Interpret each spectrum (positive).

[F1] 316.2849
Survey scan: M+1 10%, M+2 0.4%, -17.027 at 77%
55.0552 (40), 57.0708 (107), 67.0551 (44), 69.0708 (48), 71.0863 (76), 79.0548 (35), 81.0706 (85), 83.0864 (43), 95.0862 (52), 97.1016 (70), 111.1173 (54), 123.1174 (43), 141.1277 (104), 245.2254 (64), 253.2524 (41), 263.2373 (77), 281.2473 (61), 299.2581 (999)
The ion is C18H38NO3+. (p = 1.00). Eluted at 2.7 min.
Fragment ions: 55.0552 C4H7+; 57.0708 C4H9+; 67.0551 C5H7+; 69.0708 C5H9+; 71.0863 C5H11+; 81.0706 C6H9+; 83.0864 C6H11+; 95.0862 C7H11+; 97.1016 C7H13+; 111.1173 C8H15+; 123.1174 C9H15+; 141.1277 C9H17O+; 253.2524 C17H33O+ (loss of CH5NO2); 263.2373 C18H31O+ (loss of 2 H2O + NH3); 281.2473 C18H33O2+ (loss of H2O + NH3); 299.2581 C18H35O3+ (loss of NH3)

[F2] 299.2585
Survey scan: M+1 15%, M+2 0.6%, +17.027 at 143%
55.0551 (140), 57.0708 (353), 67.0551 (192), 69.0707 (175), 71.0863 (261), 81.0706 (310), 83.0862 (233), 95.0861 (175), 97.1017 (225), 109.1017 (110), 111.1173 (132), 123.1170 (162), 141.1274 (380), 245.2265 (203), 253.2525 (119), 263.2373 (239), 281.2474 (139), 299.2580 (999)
The ion is C18H35O3+. (p = 1.00). Eluted at 2.8 min.
Fragment ions: 55.0551 C4H7+; 57.0708 C4H9+; 67.0551 C5H7+; 69.0707 C5H9+; 71.0863 C5H11+; 81.0706 C6H9+; 83.0862 C6H11+; 95.0861 C7H11+; 97.1017 C7H13+; 109.1017 C8H13+; 111.1173 C8H15+; 123.1170 C9H15+; 141.1274 C9H17O+; 245.2265 C18H29+ (loss of 3 H2O); 253.2525 C17H33O+ (loss of CH2O2); 263.2373 C18H31O+ (loss of 2 H2O); 281.2474 C18H33O2+ (loss of H2O); 299.2580 precursor

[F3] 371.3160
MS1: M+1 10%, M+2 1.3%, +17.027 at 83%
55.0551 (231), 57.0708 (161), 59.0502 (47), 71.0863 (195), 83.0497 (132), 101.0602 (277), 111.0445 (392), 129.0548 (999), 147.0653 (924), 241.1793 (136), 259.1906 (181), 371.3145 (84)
Putatively Di(2-ethylhexyl) adipate (C22H42O4, [M+H]+): CCCCC(CC)COC(=O)CCCCC(=O)OCC(CC)CCCC. Eluted at 2.8 min.
Fragment ions: 55.0551 C4H7+; 57.0708 C4H9+; 59.0502 C3H7O+; 71.0863 C5H11+; 83.0497 C5H7O+; 101.0602 C5H9O2+; 111.0445 C6H7O2+; 129.0548 C6H9O3+; 147.0653 C6H11O4+; 241.1793 C14H25O3+; 259.1906 C14H27O4+; 371.3145 precursor

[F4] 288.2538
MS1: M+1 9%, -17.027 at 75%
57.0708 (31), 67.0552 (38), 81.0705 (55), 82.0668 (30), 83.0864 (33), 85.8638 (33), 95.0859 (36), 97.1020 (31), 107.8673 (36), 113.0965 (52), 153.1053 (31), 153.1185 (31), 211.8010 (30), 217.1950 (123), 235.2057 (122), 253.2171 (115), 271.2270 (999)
The ion is C16H34NO3+. (p = 1.00). Eluted at 2.9 min.
Fragment ions: 81.0705 C6H9+; 113.0965 C7H13O+; 217.1950 C16H25+ (loss of H9NO3); 235.2057 C16H27O+ (loss of 2 H2O + NH3); 253.2171 C16H29O2+ (loss of H2O + NH3); 271.2270 C16H31O3+ (loss of NH3)

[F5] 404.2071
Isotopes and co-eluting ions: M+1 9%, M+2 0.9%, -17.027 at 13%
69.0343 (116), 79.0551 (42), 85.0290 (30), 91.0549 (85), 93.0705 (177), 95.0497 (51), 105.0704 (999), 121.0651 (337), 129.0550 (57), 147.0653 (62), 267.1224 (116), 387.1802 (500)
C22H30NO6+; most likely C22H26O6 as [M+NH4]+. No structure assigned. (p = 0.98). Eluted at 2.9 min.
Possible structures for C22H26O6 [M+NH4]+ (probability): 47% Cc1ccc(C2OC3COC(c4ccc(C)cc4)OC3C(C(O)CO)O2)cc1; 6% Cc1cccc(C2OC3COC(c4cccc(C)c4)OC3C(C(O)CO)O2)c1; 5% Cc1ccccc1C1OC2COC(c3ccccc3C)OC2C(C(O)CO)O1; 4% Cc1ccc(C2OCC(C3OC(c4ccc(C)cc4)OC3C(O)CO)O2)cc1; 38% something else
Fragment ions: 69.0343 C4H5O+; 79.0551 C6H7+; 91.0549 C7H7+; 93.0705 C7H9+; 95.0497 C6H7O+; 105.0704 C8H9+; 121.0651 C8H9O+; 129.0550 C6H9O3+; 147.0653 C6H11O4+; 267.1224 C14H19O5+; 387.1802 C22H27O6+ (loss of NH3)

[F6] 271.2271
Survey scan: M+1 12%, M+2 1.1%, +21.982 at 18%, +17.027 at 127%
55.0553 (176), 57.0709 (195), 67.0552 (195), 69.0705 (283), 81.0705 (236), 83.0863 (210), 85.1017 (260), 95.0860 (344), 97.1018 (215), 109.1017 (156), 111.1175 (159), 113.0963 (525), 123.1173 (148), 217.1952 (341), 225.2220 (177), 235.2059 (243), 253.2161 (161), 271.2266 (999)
The ion is C16H31O3+. (p = 0.99). Eluted at 2.9 min.
Fragment ions: 55.0553 C4H7+; 57.0709 C4H9+; 67.0552 C5H7+; 69.0705 C5H9+; 81.0705 C6H9+; 83.0863 C6H11+; 85.1017 C6H13+; 95.0860 C7H11+; 97.1018 C7H13+; 109.1017 C8H13+; 111.1175 C8H15+; 113.0963 C7H13O+; 123.1173 C9H15+; 217.1952 C16H25+ (loss of 3 H2O); 225.2220 C15H29O+ (loss of CH2O2); 235.2059 C16H27O+ (loss of 2 H2O); 253.2161 C16H29O2+ (loss of H2O); 271.2266 precursor

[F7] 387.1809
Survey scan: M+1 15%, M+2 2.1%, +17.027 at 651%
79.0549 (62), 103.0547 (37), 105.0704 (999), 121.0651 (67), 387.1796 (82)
The ion is C22H27O6+. (p = 0.99). Eluted at 3.0 min.
Fragment ions: 79.0549 C6H7+; 105.0704 C8H9+; 121.0651 C8H9O+; 387.1796 precursor

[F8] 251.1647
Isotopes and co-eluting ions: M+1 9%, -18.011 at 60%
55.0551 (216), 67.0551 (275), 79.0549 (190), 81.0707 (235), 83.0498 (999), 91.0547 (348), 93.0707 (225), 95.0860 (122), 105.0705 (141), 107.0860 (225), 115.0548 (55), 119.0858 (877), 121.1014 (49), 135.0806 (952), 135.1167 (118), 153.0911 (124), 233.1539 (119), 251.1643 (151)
The ion is C15H23O3+. (p = 1.00). Eluted at 3.0 min.
Fragment ions: 55.0551 C4H7+; 67.0551 C5H7+; 79.0549 C6H7+; 81.0707 C6H9+; 83.0498 C5H7O+; 91.0547 C7H7+; 93.0707 C7H9+; 95.0860 C7H11+; 105.0705 C8H9+; 107.0860 C8H11+; 115.0548 C9H7+; 119.0858 C9H11+; 121.1014 C9H13+; 135.0806 C9H11O+; 135.1167 C10H15+; 153.0911 C9H13O2+ (loss of C6H10O); 233.1539 C15H21O2+ (loss of H2O); 251.1643 precursor

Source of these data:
Species: Homo sapiens
Acquired on: Thermo Q Exactive HF hybrid Orbitrap
Sample metadata: clinical group: peanut allergic; material: feces; chromatography: HILIC; SeQuant ZIC-pHILIC (150 x 2.1 mm,5um); allergic infant: Allergic 8 yrs
Title: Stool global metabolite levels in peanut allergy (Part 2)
